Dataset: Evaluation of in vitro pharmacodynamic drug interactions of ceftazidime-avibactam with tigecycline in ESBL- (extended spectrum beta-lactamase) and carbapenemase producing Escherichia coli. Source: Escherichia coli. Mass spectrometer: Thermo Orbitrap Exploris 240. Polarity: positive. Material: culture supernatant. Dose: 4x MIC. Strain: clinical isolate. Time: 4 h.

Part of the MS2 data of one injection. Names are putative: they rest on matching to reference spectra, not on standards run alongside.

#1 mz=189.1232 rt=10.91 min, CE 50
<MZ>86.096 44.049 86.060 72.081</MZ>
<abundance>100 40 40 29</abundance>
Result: The ion is C8H17N2O3+. Class: Carboxylic acids and derivatives. Possibly formed in the source.

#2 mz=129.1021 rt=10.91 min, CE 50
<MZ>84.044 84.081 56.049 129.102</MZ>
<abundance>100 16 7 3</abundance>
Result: The ion is C6H13N2O+. Possibly formed in the source.

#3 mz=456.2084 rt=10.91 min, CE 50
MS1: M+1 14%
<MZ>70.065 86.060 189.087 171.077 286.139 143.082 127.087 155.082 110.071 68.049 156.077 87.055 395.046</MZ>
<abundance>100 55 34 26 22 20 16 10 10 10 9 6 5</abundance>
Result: C19H30N5O8+; most likely C19H29N5O8 as [M+H]+. No structure assigned.

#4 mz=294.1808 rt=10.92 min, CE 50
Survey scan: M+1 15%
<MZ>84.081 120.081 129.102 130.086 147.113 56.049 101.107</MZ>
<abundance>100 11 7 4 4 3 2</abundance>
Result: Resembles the [M+H]+ spectrum of a known compound (NCCCCC(NC(=O)Cc1ccccc1)C(=O)O, m/z 265.1547); the precursor differs by +CH3N. Formula C15H23N3O3, [M+H]+. Treat the relationship as a lead only.

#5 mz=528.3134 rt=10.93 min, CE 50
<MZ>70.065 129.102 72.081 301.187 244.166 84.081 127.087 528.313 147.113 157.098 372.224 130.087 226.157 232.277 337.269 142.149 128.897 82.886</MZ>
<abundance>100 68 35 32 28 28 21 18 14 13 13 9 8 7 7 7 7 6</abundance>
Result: C23H42N7O7+; most likely C23H41N7O7 as [M+H]+. No structure assigned. Class: Polypeptides.

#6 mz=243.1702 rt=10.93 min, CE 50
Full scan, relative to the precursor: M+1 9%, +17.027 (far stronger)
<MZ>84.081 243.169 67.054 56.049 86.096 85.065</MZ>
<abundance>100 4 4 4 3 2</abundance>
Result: The ion is C12H23N2O3+. Class: Carboxylic acids and derivatives.

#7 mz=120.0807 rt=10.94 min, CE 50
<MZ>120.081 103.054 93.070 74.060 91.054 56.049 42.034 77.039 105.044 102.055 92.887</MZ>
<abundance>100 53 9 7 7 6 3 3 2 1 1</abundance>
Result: The ion is C8H10N+. Possibly formed in the source.

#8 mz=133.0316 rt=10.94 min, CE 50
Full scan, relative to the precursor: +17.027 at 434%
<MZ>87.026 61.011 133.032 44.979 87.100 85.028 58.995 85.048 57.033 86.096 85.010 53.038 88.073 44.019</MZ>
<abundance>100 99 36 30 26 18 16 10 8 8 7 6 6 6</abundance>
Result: The ion is C5H9O2S+.

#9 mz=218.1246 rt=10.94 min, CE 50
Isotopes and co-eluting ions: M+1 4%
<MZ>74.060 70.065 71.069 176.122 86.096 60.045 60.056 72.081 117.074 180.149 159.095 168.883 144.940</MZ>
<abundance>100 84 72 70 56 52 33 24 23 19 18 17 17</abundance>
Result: C7H16N5O3+; most likely C7H15N5O3 as [M+H]+. No structure assigned. Class: Carboxylic acids and derivatives.

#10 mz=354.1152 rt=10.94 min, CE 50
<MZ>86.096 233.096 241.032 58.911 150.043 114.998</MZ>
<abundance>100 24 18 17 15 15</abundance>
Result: C12H24N3O5S2+; most likely C12H23N3O5S2 as [M+H]+. No structure assigned. Class: Carboxylic acids and derivatives.
Candidates for C12H23N3O5S2 [M+H]+, with the chance of each: CC(C)CC(N)C(=O)NC(CSSCC(N)C(=O)O)C(=O)O (in silico): 0.06 | CCC(C)C(N)C(=O)NC(CSSCC(N)C(=O)O)C(=O)O (in silico): 0.05 | not listed: 0.89

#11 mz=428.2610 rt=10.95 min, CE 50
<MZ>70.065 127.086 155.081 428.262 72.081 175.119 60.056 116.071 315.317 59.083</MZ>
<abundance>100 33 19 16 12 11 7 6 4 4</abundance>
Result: C18H34N7O5+; most likely C18H33N7O5 as [M+H]+. No structure assigned. Class: Polypeptides.
Candidates for C18H33N7O5 [M+H]+, with the chance of each: CC(C)C(N)C(=O)NCC(=O)N1CCCC1C(=O)NC(CCCNC(=N)N)C(=O)O (in silico): 0.11 | not listed: 0.89

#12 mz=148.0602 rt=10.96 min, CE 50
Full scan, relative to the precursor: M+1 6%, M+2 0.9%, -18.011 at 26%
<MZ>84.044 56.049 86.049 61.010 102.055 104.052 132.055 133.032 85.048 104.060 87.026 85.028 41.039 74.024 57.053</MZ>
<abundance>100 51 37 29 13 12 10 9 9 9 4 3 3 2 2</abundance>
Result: The ion is C5H10NO4+. Class: Carboxylic acids and derivatives. Possibly formed in the source.

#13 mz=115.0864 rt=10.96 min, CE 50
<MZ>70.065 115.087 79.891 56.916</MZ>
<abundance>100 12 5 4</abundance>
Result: The ion is C5H11N2O+. Class: Carboxylic acids and derivatives. Possibly formed in the source.

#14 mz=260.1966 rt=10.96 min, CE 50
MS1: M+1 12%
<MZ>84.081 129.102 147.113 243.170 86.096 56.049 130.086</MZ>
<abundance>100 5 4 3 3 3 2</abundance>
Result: H-Lys-Leu-OH, C12H25N3O3, [M+H]+, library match (level 2). SMILES CC(C)CC(NC(=O)C(N)CCCCN)C(=O)O A positional isomer or stereoisomer could give the same spectrum. Class: Carboxylic acids and derivatives.

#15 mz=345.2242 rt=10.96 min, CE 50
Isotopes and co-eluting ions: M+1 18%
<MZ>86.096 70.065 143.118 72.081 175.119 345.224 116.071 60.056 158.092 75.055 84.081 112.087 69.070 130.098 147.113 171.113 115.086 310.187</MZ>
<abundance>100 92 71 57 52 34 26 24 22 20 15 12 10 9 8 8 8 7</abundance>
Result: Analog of isoleucylarginine (CCC(C)C(N)C(=O)NC(CCCN=C(N)N)C(=O)O); mass difference +57.0215, +C2H3NO. So [M+H]+ of C14H28N6O4. The scaffold is a hypothesis.

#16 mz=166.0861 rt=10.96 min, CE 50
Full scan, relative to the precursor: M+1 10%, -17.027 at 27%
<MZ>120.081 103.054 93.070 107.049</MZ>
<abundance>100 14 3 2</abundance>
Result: [M+H]+, C9H11NO2, c1ccc(CC(N)C(=O)O)cc1, Phenylalanine [level 2]. Belongs to Organic acids and derivatives / Carboxylic acids and derivatives.

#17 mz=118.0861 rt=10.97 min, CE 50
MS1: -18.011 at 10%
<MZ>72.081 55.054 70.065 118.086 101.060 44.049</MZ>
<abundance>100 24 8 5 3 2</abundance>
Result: The ion is C5H12NO2+. Class: Carboxylic acids and derivatives.

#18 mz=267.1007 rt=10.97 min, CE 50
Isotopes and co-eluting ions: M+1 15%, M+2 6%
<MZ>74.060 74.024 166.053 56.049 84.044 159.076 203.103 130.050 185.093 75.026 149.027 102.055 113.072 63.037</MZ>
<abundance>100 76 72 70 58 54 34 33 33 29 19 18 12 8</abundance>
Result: C9H19N2O5S+; most likely C9H18N2O5S as [M+H]+. No structure assigned. Class: Carboxylic acids and derivatives.
Candidates for C9H18N2O5S [M+H]+, with the chance of each: CC(O)C(N)C(=O)NC(CCS(C)=O)C(=O)O: 0.31 | not listed: 0.69

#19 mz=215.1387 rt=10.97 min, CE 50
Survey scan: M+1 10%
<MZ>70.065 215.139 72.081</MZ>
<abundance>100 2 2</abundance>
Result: The ion is C10H19N2O3+. Class: Carboxylic acids and derivatives. Possibly formed in the source.

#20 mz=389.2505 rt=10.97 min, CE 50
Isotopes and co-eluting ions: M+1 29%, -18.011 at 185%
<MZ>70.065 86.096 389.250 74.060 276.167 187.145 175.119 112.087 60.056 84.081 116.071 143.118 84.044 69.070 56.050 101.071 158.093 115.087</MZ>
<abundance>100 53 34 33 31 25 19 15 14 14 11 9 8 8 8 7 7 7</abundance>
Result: C16H33N6O5+; most likely C16H32N6O5 as [M+H]+. No structure assigned. Class: Polypeptides.

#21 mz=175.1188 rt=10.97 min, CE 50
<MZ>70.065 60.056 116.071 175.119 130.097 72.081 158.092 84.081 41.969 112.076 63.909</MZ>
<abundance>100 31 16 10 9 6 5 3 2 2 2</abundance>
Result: Neutral formula C6H14N4O2 ([M+H]+); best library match Arginine, SMILES N=C(N)NCCCC(N)C(=O)O. A positional isomer or stereoisomer could give the same spectrum. Compound class: Carboxylic acids and derivatives. Co-elutes with 15, which gives this ion as a fragment: possibly formed in the source.

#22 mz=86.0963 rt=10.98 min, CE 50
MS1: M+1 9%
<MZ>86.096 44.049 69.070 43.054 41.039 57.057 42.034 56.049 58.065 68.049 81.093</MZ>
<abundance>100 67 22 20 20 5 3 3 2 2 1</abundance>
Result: The ion is C5H12N+. Possibly formed in the source.

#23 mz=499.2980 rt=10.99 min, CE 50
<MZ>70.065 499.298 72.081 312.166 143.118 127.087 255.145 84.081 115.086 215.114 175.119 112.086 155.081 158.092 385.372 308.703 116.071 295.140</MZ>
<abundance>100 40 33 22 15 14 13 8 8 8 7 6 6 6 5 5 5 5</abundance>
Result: C21H39N8O6+; most likely C21H38N8O6 as [M+H]+. No structure assigned. Class: Polypeptides.

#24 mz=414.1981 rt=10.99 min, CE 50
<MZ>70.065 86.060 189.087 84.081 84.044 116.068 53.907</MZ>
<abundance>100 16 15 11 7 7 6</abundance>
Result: C17H28N5O7+; most likely C17H27N5O7 as [M+H]+. No structure assigned.

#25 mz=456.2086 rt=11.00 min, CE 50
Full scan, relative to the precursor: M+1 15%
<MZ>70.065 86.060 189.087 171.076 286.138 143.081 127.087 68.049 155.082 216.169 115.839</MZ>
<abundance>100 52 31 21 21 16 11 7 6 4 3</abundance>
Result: C19H30N5O8+; most likely C19H29N5O8 as [M+H]+. No structure assigned.

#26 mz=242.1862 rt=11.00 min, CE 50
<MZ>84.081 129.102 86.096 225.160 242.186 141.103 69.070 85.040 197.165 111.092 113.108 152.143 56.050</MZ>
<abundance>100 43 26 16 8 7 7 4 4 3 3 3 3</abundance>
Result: C12H24N3O2+; most likely C12H23N3O2 as [M+H]+. No structure assigned.
Candidates for C12H23N3O2 [M+H]+, with the chance of each: 3-(4-aminobutyl)-6-(2-methylpropyl)piperazine-2,5-dione, CC(C)CC1NC(=O)C(CCCCN)NC1=O: 0.24 | 3-(4-aminobutyl)-6-[(2S)-butan-2-yl]piperazine-2,5-dione, CCC(C)C1NC(=O)C(CCCCN)NC1=O (in silico): 0.04 | not listed: 0.72

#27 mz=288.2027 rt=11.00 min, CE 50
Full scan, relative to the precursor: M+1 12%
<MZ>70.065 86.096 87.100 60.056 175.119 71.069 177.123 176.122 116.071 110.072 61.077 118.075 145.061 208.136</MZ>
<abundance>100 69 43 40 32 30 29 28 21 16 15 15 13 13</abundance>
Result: C12H26N5O3+; most likely C12H25N5O3 as [M+H]+. No structure assigned. Class: Carboxylic acids and derivatives.

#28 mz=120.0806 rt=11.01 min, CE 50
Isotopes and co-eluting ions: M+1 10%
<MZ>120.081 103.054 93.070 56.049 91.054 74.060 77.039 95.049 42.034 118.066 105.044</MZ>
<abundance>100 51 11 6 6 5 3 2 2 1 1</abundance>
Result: The ion is C8H10N+. Possibly formed in the source.

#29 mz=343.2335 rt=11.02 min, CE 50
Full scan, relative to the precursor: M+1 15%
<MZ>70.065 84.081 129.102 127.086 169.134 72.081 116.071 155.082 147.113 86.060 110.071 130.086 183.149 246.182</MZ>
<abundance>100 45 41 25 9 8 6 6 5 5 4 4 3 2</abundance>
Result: C16H31N4O4+; most likely C16H30N4O4 as [M+H]+. No structure assigned. Class: Carboxylic acids and derivatives.
Candidates for C16H30N4O4 [M+H]+, with the chance of each: Lys-Val-Pro, CC(C)C(NC(=O)C(N)CCCCN)C(=O)N1CCCC1C(=O)O: 0.38 | Val-Lys-Pro, CC(C)C(N)C(=O)NC(CCCCN)C(=O)N1CCCC1C(=O)O: 0.03 | not listed: 0.59
